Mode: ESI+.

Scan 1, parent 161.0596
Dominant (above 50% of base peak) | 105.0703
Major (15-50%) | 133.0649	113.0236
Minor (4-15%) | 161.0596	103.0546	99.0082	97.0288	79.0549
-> Ion formula C10H9O2+; adduct and structure open. It comes off at 0.2 min.
Peaks:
  161.0596 = precursor
  133.0649 = C9H9O+ loss of CO
  105.0703 = C8H9+ loss of C2O2
  103.0546 = C8H7+ loss of C2H2O2
  97.0288 = C5H5O2+ loss of C5H4
  79.0549 = C6H7+ loss of C4H2O2

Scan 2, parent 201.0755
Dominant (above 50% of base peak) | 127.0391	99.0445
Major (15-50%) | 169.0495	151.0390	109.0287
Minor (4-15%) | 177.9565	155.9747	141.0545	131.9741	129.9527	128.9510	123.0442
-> Likely formula C9H12O5 ([M+H]+, ion C9H13O5+). It comes off at 0.4 min.
Peaks:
  169.0495 = C8H9O4+ loss of CH4O
  151.0390 = C8H7O3+ loss of CH6O2
  141.0545 = C7H9O3+ loss of C2H4O2
  127.0391 = C6H7O3+ loss of C3H6O2
  123.0442 = C7H7O2+ loss of C2H6O3
  109.0287 = C6H5O2+ loss of C3H8O3
  99.0445 = C5H7O2+

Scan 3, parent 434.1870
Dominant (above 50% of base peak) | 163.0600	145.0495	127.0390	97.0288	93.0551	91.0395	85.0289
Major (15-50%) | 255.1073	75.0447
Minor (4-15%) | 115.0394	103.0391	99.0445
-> Likely formula C15H28O13 ([M+NH4]+, ion C15H32NO13+). It comes off at 0.7 min.
Peaks:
  255.1073 = C9H19O8+
  163.0600 = C6H11O5+
  145.0495 = C6H9O4+
  127.0390 = C6H7O3+
  115.0394 = C5H7O3+
  103.0391 = C4H7O3+
  99.0445 = C5H7O2+
  97.0288 = C5H5O2+
  93.0551 = C3H9O3+
  91.0395 = C3H7O3+
  85.0289 = C4H5O2+
  75.0447 = C3H7O2+
Possible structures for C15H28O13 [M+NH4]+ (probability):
  OCC(O)COC1OC(COC2OC(CO)C(O)C(O)C2O)C(O)C(O)C1O (9%)
  OCC1OC(OCC(O)COC2OC(CO)C(O)C(O)C2O)C(O)C(O)C1O (5%)
  2-(D-glucopyranosyloxy)-3-hydroxypropyl D-galactopyranoside, OCC(COC1OC(CO)C(O)C(O)C1O)OC1OC(CO)C(O)C(O)C1O (4%)
  none of these (82%)

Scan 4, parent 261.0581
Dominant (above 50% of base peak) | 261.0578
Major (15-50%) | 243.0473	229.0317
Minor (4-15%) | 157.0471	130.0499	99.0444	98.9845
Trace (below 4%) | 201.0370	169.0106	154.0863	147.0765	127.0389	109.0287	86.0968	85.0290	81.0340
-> Likely formula C8H14O8 ([M+Na]+, ion C8H14NaO8+). It comes off at 0.7 min.
Peaks:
  261.0578 = precursor
  243.0473 = C8H12NaO7+ loss of H2O
  229.0317 = C7H10NaO7+ loss of CH4O
  201.0370 = C6H10NaO6+ loss of C2H4O2
  169.0106 = C5H6NaO5+ loss of C3H8O3
  157.0471 = C5H10NaO4+
  127.0389 = C6H7O3+
  109.0287 = C6H5O2+
  99.0444 = C5H7O2+
  85.0290 = C4H5O2+
  81.0340 = C5H5O+

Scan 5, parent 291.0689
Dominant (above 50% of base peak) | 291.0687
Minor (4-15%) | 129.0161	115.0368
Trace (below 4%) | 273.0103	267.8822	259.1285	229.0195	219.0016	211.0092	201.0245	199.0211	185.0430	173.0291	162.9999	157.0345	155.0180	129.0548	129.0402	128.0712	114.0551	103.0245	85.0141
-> Likely formula C9H16O9 ([M+Na]+, ion C9H16NaO9+). It comes off at 0.7 min.
Peaks:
  291.0687 = precursor
  211.0092 = C5H7O9+ loss of C4H9Na
  201.0245 = C4H9O9+ loss of C5H7Na
  199.0211 = C6H8NaO6+ loss of C3H8O3
  185.0430 = C6H10NaO5+
  173.0291 = C3H9O8+
  157.0345 = C3H9O7+
  155.0180 = C3H7O7+
  129.0548 = C6H9O3+
  129.0161 = C3H6NaO4+
  115.0368 = C3H8NaO3+

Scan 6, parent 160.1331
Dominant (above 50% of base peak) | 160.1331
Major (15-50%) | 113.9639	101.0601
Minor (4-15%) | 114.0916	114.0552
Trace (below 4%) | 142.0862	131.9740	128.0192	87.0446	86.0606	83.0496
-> Ion formula C8H18NO2+; adduct and structure open. It comes off at 0.7 min.
Peaks:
  160.1331 = precursor
  114.0916 = C6H12NO+ loss of C2H6O
  101.0601 = C5H9O2+ loss of C3H9N
  87.0446 = C4H7O2+ loss of C4H11N
  86.0606 = C4H8NO+ loss of C4H10O
  83.0496 = C5H7O+ loss of C3H11NO

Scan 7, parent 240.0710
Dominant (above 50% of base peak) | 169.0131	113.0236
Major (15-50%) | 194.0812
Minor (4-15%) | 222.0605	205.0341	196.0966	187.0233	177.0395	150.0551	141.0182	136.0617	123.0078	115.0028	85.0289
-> Likely formula C7H10O8 ([M+NH4]+, ion C7H14NO8+). It comes off at 0.8 min.
Peaks:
  222.0605 = C7H12NO7+ loss of H2O
  205.0341 = C7H9O7+ loss of H2O + NH3
  187.0233 = C7H7O6+ loss of 2 H2O + NH3
  177.0395 = C6H9O6+ loss of CH5NO2
  169.0131 = C7H5O5+ loss of H9NO3
  141.0182 = C6H5O4+ loss of CH9NO4
  115.0028 = C4H3O4+
  113.0236 = C5H5O3+
  85.0289 = C4H5O2+

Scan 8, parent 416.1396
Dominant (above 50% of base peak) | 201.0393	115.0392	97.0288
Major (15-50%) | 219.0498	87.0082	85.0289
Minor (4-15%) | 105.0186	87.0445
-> Likely formula C14H22O13 ([M+NH4]+, ion C14H26NO13+). Class: Organooxygen compounds. It comes off at 0.8 min.
Peaks:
  219.0498 = C8H11O7+
  201.0393 = C8H9O6+
  115.0392 = C5H7O3+
  105.0186 = C3H5O4+
  97.0288 = C5H5O2+
  87.0445 = C4H7O2+
  87.0082 = C3H3O3+
  85.0289 = C4H5O2+

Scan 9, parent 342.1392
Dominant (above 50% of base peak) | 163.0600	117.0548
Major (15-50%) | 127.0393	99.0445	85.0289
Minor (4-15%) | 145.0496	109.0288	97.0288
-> Ion formula C12H24NO10+; adduct and structure open. It comes off at 0.8 min.
Peaks:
  163.0600 = C6H11O5+
  145.0496 = C6H9O4+
  127.0393 = C6H7O3+
  117.0548 = C5H9O3+
  109.0288 = C6H5O2+
  99.0445 = C5H7O2+
  97.0288 = C5H5O2+
  85.0289 = C4H5O2+

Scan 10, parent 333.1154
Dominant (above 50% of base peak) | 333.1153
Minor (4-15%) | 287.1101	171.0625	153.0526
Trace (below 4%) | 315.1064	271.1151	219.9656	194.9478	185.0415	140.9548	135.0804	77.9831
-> Likely formula C12H22O9 ([M+Na]+, ion C12H22NaO9+). It comes off at 0.9 min.
Peaks:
  333.1153 = precursor
  287.1101 = C11H20NaO7+ loss of CH2O2
  271.1151 = C11H20NaO6+ loss of CH2O3
  185.0415 = C6H10NaO5+
  171.0625 = C6H12NaO4+
  153.0526 = C6H10NaO3+
  135.0804 = C9H11O+

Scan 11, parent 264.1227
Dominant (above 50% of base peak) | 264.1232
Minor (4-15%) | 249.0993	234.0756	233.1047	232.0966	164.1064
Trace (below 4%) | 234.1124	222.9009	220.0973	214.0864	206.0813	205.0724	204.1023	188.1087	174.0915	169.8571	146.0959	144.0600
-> Ion formula C14H18NO4+; adduct and structure open. It comes off at 1.5 min.
Peaks:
  264.1232 = precursor
  249.0993 = C13H15NO4+•
  234.1124 = C13H16NO3+ loss of CH2O
  234.0756 = C12H12NO4+ loss of C2H6
  233.1047 = C13H15NO3+•
  232.0966 = C13H14NO3+ loss of CH4O
  220.0973 = C12H14NO3+ loss of C2H4O
  214.0864 = C13H12NO2+ loss of CH6O2
  206.0813 = C11H12NO3+ loss of C3H6O
  204.1023 = C12H14NO2+ loss of C2H4O2
  174.0915 = C11H12NO+ loss of C3H6O3
  164.1064 = C10H14NO+
  146.0959 = C10H12N+

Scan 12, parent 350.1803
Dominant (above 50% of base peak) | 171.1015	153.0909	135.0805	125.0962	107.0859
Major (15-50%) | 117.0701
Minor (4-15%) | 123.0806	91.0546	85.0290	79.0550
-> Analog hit: Deoxyloganic acid (Not validated) | CC1CCC2C(C(=O)O)=COC(OC3OC(CO)C(O)C(O)C3O)C12 | [M+NH4]+ | delta -27.9949 | -CO. 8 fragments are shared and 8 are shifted. Ion C15H28NO8+, neutral C15H24O8. The formula is firmer than the structure. It comes off at 2.5 min.
Peaks:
  171.1015 = C9H15O3+
  153.0909 = C9H13O2+
  135.0805 = C9H11O+
  125.0962 = C8H13O+
  123.0806 = C8H11O+
  117.0701 = C9H9+
  107.0859 = C8H11+
  91.0546 = C7H7+
  79.0550 = C6H7+

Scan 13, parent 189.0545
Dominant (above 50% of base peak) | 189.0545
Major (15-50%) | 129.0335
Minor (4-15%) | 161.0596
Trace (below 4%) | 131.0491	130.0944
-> Ion formula C11H9O3+; adduct and structure open. It comes off at 2.5 min.
Peaks:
  189.0545 = precursor
  161.0596 = C10H9O2+ loss of CO
  131.0491 = C9H7O+ loss of C2H2O2
  129.0335 = C9H5O+ loss of C2H4O2

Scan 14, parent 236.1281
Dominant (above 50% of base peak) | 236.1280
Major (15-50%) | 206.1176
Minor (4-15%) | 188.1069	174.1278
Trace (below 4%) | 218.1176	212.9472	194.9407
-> Likely formula C13H17NO3 ([M+H]+, ion C13H18NO3+). It comes off at 2.5 min.
Peaks:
  236.1280 = precursor
  218.1176 = C13H16NO2+ loss of H2O
  206.1176 = C12H16NO2+ loss of CH2O
  188.1069 = C12H14NO+ loss of CH4O2
  174.1278 = C12H16N+ loss of CH2O3

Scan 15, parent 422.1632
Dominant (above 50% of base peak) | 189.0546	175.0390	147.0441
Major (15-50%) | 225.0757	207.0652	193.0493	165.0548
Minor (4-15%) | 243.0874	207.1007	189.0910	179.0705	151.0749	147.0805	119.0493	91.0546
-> Ion formula C15H29NNaO11+; adduct and structure open. This ion alone may not settle the call. It comes off at 2.5 min.
Peaks:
  225.0757 = C11H13O5+
  207.1007 = C12H15O3+
  207.0652 = C11H11O4+
  193.0493 = C10H9O4+
  189.0910 = C12H13O2+
  189.0546 = C11H9O3+
  179.0705 = C10H11O3+
  175.0390 = C10H7O3+
  165.0548 = C9H9O3+
  151.0749 = C9H11O2+
  147.0805 = C10H11O+
  147.0441 = C9H7O2+
  119.0493 = C8H7O+
  91.0546 = C7H7+

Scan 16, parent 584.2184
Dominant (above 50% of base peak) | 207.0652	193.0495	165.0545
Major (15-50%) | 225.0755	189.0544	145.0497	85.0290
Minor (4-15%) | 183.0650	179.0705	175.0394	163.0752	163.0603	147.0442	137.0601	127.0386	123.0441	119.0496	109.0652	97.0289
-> Ion formula C23H38NO16+; adduct and structure open. It comes off at 2.6 min.
Peaks:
  225.0755 = C11H13O5+
  207.0652 = C11H11O4+
  193.0495 = C10H9O4+
  189.0544 = C11H9O3+
  183.0650 = C9H11O4+
  179.0705 = C10H11O3+
  175.0394 = C10H7O3+
  165.0545 = C9H9O3+
  163.0752 = C10H11O2+
  163.0603 = C6H11O5+
  147.0442 = C9H7O2+
  145.0497 = C6H9O4+
  137.0601 = C8H9O2+
  127.0386 = C6H7O3+
  123.0441 = C7H7O2+
  119.0496 = C8H7O+
  109.0652 = C7H9O+
  97.0289 = C5H5O2+
  85.0290 = C4H5O2+

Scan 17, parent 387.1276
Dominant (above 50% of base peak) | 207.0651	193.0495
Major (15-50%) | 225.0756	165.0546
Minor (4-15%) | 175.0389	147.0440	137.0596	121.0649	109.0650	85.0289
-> Ion formula probably C17H23O10+. It comes off at 2.7 min.
Peaks:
  225.0756 = C11H13O5+
  207.0651 = C11H11O4+
  193.0495 = C10H9O4+
  175.0389 = C10H7O3+
  165.0546 = C9H9O3+
  147.0440 = C9H7O2+
  137.0596 = C8H9O2+
  121.0649 = C8H9O+
  109.0650 = C7H9O+
  85.0289 = C4H5O2+

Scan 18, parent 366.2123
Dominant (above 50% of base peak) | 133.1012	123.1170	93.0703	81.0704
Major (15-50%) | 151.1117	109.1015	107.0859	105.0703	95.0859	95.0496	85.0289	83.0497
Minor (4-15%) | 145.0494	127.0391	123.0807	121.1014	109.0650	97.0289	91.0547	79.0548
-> Likely formula C16H28O8 ([M+NH4]+, ion C16H32NO8+). It comes off at 2.7 min.
Peaks:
  151.1117 = C10H15O+
  145.0494 = C6H9O4+
  133.1012 = C10H13+
  127.0391 = C6H7O3+
  123.1170 = C9H15+
  123.0807 = C8H11O+
  121.1014 = C9H13+
  109.1015 = C8H13+
  109.0650 = C7H9O+
  107.0859 = C8H11+
  105.0703 = C8H9+
  97.0289 = C5H5O2+
  95.0859 = C7H11+
  95.0496 = C6H7O+
  93.0703 = C7H9+
  91.0547 = C7H7+
  85.0289 = C4H5O2+
  83.0497 = C5H7O+
  81.0704 = C6H9+
  79.0548 = C6H7+

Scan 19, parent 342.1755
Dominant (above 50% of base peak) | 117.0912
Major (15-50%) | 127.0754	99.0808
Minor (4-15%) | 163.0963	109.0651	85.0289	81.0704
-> Likely formula C13H24O9 ([M+NH4]+, ion C13H28NO9+). It comes off at 2.8 min.
Peaks:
  163.0963 = C7H15O4+
  127.0754 = C7H11O2+
  117.0912 = C6H13O2+
  109.0651 = C7H9O+
  99.0808 = C6H11O+
  85.0289 = C4H5O2+
  81.0704 = C6H9+

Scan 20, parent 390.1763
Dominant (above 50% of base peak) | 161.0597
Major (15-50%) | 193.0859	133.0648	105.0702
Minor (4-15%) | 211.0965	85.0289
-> Putatively Syringin (C17H24O9, [M+NH4]+): COc1cc(C=CCO)cc(OC)c1OC1OC(CO)C(O)C(O)C1O Stereochemistry is not determined. It comes off at 2.8 min.
Peaks:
  211.0965 = C11H15O4+
  193.0859 = C11H13O3+
  161.0597 = C10H9O2+
  133.0648 = C9H9O+
  105.0702 = C8H9+
  85.0289 = C4H5O2+

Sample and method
Species: Stachytarpheta cayennensis
Acquired on: Q Exactive
Sample metadata: material: plant; latitude and longitude as deposited: 21.62 N, 158.01 W; extract: methanol-water (4:1); method: C18 reverse phase, positive mode, Q Exactive
Project: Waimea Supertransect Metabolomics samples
